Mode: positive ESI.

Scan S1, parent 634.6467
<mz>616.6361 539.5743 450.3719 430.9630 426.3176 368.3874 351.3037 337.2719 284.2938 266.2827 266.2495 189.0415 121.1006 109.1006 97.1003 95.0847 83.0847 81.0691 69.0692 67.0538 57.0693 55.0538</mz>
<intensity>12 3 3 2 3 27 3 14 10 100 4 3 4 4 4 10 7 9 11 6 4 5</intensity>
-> Ion formula C42H84NO2+; adduct and structure open. Observed at 955 s.
Peak formulas, by exact mass: 55.0538: C4H7+; 57.0693: C4H9+; 67.0538: C5H7+; 69.0692: C5H9+; 81.0691: C6H9+; 83.0847: C6H11+; 95.0847: C7H11+; 109.1006: C8H13+; 121.1006: C9H13+; 266.2827: C18H36N+; 616.6361: C42H82NO+ (loss of H2O)

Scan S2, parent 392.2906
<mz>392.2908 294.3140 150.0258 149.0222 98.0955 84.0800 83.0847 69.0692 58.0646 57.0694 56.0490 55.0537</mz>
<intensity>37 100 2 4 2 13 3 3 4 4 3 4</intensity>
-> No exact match. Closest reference: *NC(COP(=O)(O)O)C(=O)O with * = one 18:1 alkyl chain ([M+H]+ 436.2823), shifted by -43.9898 (-CO2). Ion C20H43NO4P+, neutral C20H42NO4P. Treat the relationship as a lead only. Observed at 985 s.
Peak formulas, by exact mass: 57.0694: C4H9+; 58.0646: C3H8N+; 69.0692: C5H9+; 83.0847: C6H11+; 98.0955: C6H12N+; 294.3140: C20H40N+ (loss of H3PO4); 392.2908: C20H43NO4P+ (precursor)

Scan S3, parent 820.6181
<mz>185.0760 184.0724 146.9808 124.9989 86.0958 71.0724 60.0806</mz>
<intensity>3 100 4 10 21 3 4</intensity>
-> Ion C48H87NO7P+, likely [M+H]+ of C48H86NO7P; structure open. Observed at 968 s.
Peak formulas, by exact mass: 86.0958: C5H12N+; 124.9989: C2H6O4P+; 184.0724: C5H15NO4P+

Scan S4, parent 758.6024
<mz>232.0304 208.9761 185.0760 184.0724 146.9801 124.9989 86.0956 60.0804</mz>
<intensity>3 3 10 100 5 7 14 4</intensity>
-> Ion C43H85NO7P+, likely [M+H]+ of C43H84NO7P; structure open. Likely class: Glycerophospholipids. Observed at 948 s.
Peak formulas, by exact mass: 86.0956: C5H12N+; 124.9989: C2H6O4P+; 184.0724: C5H15NO4P+

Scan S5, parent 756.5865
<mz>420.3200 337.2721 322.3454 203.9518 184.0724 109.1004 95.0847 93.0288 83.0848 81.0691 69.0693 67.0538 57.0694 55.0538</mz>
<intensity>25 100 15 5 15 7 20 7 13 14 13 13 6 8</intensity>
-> Ion formula C43H83NO7P+; adduct and structure open. Likely class: Glycerophospholipids. Observed at 955 s.
Peak formulas, by exact mass: 55.0538: C4H7+; 57.0694: C4H9+; 67.0538: C5H7+; 69.0693: C5H9+; 81.0691: C6H9+; 83.0848: C6H11+; 95.0847: C7H11+; 109.1004: C8H13+; 184.0724: C5H15NO4P+; 322.3454: C22H44N+; 337.2721: C21H37O3+; 420.3200: C22H47NO4P+

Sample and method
Acquired on: Orbitrap Fusion Lumos
This injection: method: C18 HSS T3, positive mode; run type: blank
Title: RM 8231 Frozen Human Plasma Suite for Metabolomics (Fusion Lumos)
